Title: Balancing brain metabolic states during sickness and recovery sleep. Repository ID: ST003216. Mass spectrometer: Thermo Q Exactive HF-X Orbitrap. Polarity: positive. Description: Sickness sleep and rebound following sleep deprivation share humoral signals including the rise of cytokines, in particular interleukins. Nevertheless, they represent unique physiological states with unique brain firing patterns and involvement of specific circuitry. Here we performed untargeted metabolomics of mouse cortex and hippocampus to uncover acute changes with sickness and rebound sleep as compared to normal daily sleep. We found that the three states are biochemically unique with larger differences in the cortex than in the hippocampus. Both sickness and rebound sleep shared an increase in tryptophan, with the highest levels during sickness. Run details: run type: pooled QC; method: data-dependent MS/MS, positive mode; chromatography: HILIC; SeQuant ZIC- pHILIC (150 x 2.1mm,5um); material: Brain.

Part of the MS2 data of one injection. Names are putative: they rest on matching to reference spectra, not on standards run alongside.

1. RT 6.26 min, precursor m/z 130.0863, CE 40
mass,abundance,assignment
130.0862,0.339,C6H12NO2+ (precursor)
112.0757,0.081,C6H10NO+
88.0758,0.077,C4H10NO+
86.0596,0.042,C4H8NO+
84.0807,0.742,C5H10N+
84.0443,1.000,C4H6NO+
74.0963,0.261,C4H12N+
57.0699,0.182,C4H9+
Ion C6H12NO2+, likely [M+H]+ of C6H11NO2; structure open. Likely class: Carboxylic acids and derivatives.
Chance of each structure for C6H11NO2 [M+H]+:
- Pipecolic acid, O=C(O)C1CCCCN1, p=0.34
- not listed, p=0.66

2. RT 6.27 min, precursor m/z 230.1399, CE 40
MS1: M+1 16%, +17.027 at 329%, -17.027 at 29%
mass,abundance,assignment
230.1393,1.000,C12H16N5+ (precursor)
153.9005,0.021,
148.0867,0.340,C8H10N3+
124.0867,0.029,C6H10N3+
107.0600,0.051,C6H7N2+
58.0652,0.042,C3H8N+
Composition C12H16N5+; not identified further.

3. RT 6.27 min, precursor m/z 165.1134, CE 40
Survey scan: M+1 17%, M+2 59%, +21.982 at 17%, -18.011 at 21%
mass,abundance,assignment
165.1139,1.000,C8H13N4+ (precursor)
148.0869,0.517,C8H10N3+
147.0802,0.048,
137.0967,0.056,
124.1119,0.063,
124.0869,0.376,C6H10N3+
123.0797,0.089,C6H9N3+•
119.0855,0.110,
109.0647,0.051,
107.0608,0.070,C6H7N2+
105.0699,0.052,
97.0887,0.072,
93.0701,0.077,
83.0603,0.747,C4H7N2+
79.0549,0.052,C6H7+
66.0338,0.067,C4H4N+
59.0496,0.045,
Composition C8H13N4+; not identified further.

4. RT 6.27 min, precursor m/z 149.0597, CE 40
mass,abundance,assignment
149.0593,0.133,C9H9O2+ (precursor)
121.0394,0.301,
121.0283,1.000,C7H5O2+
111.0439,0.085,C6H7O2+
105.0333,0.114,C7H5O+
93.0334,0.172,C6H5O+
65.0386,0.384,C5H5+
Composition C9H9O2+; not identified further.
Chance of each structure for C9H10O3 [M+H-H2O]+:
- Ethyl salicylate, CCOC(=O)c1ccccc1O, p=0.20
- 2-Ethoxybenzoic acid, CCOc1ccccc1C(=O)O, p=0.03
- not listed, p=0.77

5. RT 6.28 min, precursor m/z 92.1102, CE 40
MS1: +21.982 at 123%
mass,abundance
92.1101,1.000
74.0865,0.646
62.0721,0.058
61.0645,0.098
Unknown.

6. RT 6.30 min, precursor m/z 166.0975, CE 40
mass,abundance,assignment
166.0971,0.372,C8H12N3O+ (precursor)
149.0707,0.077,C8H9N2O+
125.0709,0.060,C6H9N2O+
124.0869,1.000,C6H10N3+
120.0806,0.151,
74.0599,0.042,C3H8NO+
73.0648,0.059,C4H9O+
Composition C8H12N3O+; not identified further.

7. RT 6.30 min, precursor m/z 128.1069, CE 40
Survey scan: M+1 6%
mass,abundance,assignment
128.1069,1.000,C7H14NO+ (precursor)
100.0756,0.051,C5H10NO+
69.0698,0.274,C5H9+
60.0445,0.231,C2H6NO+
58.0652,0.073,C3H8N+
Composition C7H14NO+; not identified further.

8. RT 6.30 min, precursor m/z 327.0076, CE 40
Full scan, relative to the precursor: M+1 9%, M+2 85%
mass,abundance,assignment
174.9924,0.203,
127.1119,0.250,C8H15O+
109.1010,0.068,C8H13+
98.9841,1.000,
67.0543,0.043,C5H7+
57.0700,0.386,C4H9+
Composition C9H19Cl3O4P+; not identified further. Likely class: Organic phosphoric acids and derivatives.
Chance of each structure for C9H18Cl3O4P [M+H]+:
- Tris(1-chloro-2-propyl)phosphate, CC(CCl)OP(=O)(OC(C)CCl)OC(C)CCl, p=0.28
- bis(1-chloropropan-2-yl) 2-chloropropyl phosphate, CC(Cl)COP(=O)(OC(C)CCl)OC(C)CCl, p=0.05
- Tris(2-chloropropyl) phosphate, CC(Cl)COP(=O)(OCC(C)Cl)OCC(C)Cl, p=0.04
- not listed, p=0.63

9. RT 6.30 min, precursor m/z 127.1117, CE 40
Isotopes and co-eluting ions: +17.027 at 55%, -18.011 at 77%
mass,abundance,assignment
109.1013,0.301,C8H13+
109.0648,0.746,
81.0699,1.000,C6H9+
79.0659,0.123,
79.0538,0.147,C6H7+
51.0524,0.143,
Ion C8H15O+, likely [M+H]+ of C8H14O; structure open.

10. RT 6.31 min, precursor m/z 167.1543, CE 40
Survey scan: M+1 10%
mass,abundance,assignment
167.1542,1.000,C10H19N2+ (precursor)
150.0553,0.006,
149.0958,0.010,
149.0705,0.008,
149.0233,0.013,
139.1228,0.046,C8H15N2+
138.1152,0.016,
126.1278,0.020,C8H16N+
125.0903,0.016,
125.0709,0.006,
124.0866,0.017,
122.0967,0.006,C8H12N+
121.1010,0.011,C9H13+
111.0914,0.008,C6H11N2+
109.0643,0.006,
107.0854,0.014,C8H11+
98.0964,0.013,C6H12N+
93.0697,0.008,C7H9+
81.0697,0.006,C6H9+
79.0542,0.007,C6H7+
70.0651,0.007,C4H8N+
Composition C10H19N2+; not identified further.

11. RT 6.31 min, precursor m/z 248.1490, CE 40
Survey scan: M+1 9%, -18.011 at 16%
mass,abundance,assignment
248.1489,0.833,C11H22NO5+ (precursor)
189.0751,0.099,C8H13O5+
125.0906,0.052,
124.0869,0.063,
103.0389,0.120,C4H7O3+
85.0283,1.000,C4H5O2+
60.0808,0.082,C3H10N+
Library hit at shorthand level: CAR 4:0;O | C11H21NO5 | [M+H]+. Belongs to acylcarnitine.

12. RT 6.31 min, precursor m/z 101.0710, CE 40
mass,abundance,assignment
101.0714,0.094,C4H9N2O+ (precursor)
83.0489,0.129,
80.9030,0.046,
71.0492,0.061,
60.0445,0.050,C2H6NO+
59.0605,1.000,C2H7N2+
55.0544,0.267,
Ion C4H9N2O+, likely [M+H]+ of C4H8N2O; structure open.

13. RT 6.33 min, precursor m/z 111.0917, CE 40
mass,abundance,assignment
111.0916,1.000,C6H11N2+ (precursor)
93.0700,0.054,
87.0698,0.019,
83.0603,0.083,C4H7N2+
83.0492,0.030,
82.0522,0.047,
70.0652,0.141,C4H8N+
69.0698,0.174,C5H9+
55.0545,0.094,C4H7+
Composition C6H11N2+; not identified further.

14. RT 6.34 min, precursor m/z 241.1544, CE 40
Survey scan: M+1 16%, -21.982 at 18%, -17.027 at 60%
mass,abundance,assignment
241.1544,1.000,C12H21N2O3+ (precursor)
196.0965,0.050,C10H14NO3+
188.0404,0.006,
171.1125,0.080,C8H15N2O2+
144.1017,0.007,C7H14NO2+
128.1071,0.027,C7H14NO+
126.0915,0.013,C7H12NO+
125.1071,0.059,C7H13N2+
98.0964,0.007,C6H12N+
84.0807,0.052,C5H10N+
70.0651,0.012,C4H8N+
58.0652,0.069,C3H8N+
Tentative composition C12H21N2O3+.

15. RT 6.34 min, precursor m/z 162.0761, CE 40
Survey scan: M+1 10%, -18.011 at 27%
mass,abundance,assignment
162.0760,0.111,C6H12NO4+ (precursor)
145.0493,0.069,C6H9O4+
144.0662,0.057,C6H10NO3+
130.0499,0.312,C5H8NO3+
126.0545,0.044,
116.0704,0.566,C5H10NO2+
84.0443,1.000,C4H6NO+
56.0497,0.146,C3H6N+
[M+H]+ of Glutamic acid gamma methyl ester (C6H11NO4); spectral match. COC(=O)CCC(N)C(=O)O

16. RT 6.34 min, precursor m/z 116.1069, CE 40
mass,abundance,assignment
116.1068,0.837,C6H14NO+ (precursor)
98.0963,1.000,C6H12N+
88.0758,0.103,C4H10NO+
81.0695,0.083,C6H9+
74.9375,0.195,
74.9275,0.263,
74.0964,0.596,C4H12N+
72.0807,0.701,C4H10N+
70.0649,0.608,C4H8N+
59.9903,0.080,
55.0544,0.127,C4H7+
Composition C6H14NO+; not identified further.

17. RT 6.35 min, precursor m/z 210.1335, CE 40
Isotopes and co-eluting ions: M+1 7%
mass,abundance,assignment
210.1334,0.888,C8H20NO5+ (precursor)
192.1221,0.052,C8H18NO4+
118.0862,0.223,C5H12NO2+
106.0861,1.000,C4H12NO2+
88.0756,0.373,C4H10NO+
70.0651,0.170,C4H8N+
Composition C8H20NO5+; not identified further. Likely class: Organonitrogen compounds.

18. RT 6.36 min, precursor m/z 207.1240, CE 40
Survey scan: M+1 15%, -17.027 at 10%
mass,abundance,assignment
207.1240,0.378,C10H15N4O+ (precursor)
166.0971,0.171,C8H12N3O+
165.1134,1.000,C8H13N4+
148.0868,0.332,C8H10N3+
124.0866,0.269,C6H10N3+
115.9638,0.078,
84.0442,0.049,C4H6NO+
83.0602,0.335,C4H7N2+
66.0339,0.054,C4H4N+
Composition C10H15N4O+; not identified further.

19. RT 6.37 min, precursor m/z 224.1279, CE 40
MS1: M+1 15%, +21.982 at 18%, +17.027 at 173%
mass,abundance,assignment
224.1279,1.000,C12H18NO3+ (precursor)
178.0576,0.022,
165.0546,0.348,C9H9O3+
150.0264,0.067,
149.0237,0.034,
121.0648,0.171,C8H9O+
119.0488,0.055,C8H7O+
103.0540,0.023,C8H7+
98.0600,0.023,C5H8NO+
95.0491,0.038,C6H7O+
93.0698,0.509,C7H9+
91.0541,0.116,C7H7+
79.0541,0.159,C6H7+
60.0809,0.045,C3H10N+
58.0653,0.062,C3H8N+
Composition C12H18NO3+; not identified further.
Chance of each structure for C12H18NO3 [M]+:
- tyrosine betaine, C[N+](C)(C)C(Cc1ccc(O)cc1)C(=O)O, p=0.10
- C[N+](C)(C)CC(OC(=O)O)c1ccccc1 (in silico), p=0.05
- not listed, p=0.85

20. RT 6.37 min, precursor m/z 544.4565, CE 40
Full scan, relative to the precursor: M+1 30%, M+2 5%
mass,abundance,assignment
383.3162,0.477,C23H43O4+
355.2838,1.000,C21H39O4+
342.7348,0.149,
155.1427,0.177,C10H19O+
133.1570,0.131,
97.9264,0.139,
71.0853,0.231,C5H11+
57.0703,0.344,C4H9+
56.9841,0.122,
Ion C31H62NO6+, likely [M+NH4]+ of C31H58O6; structure open. Likely class: Glycerolipids.
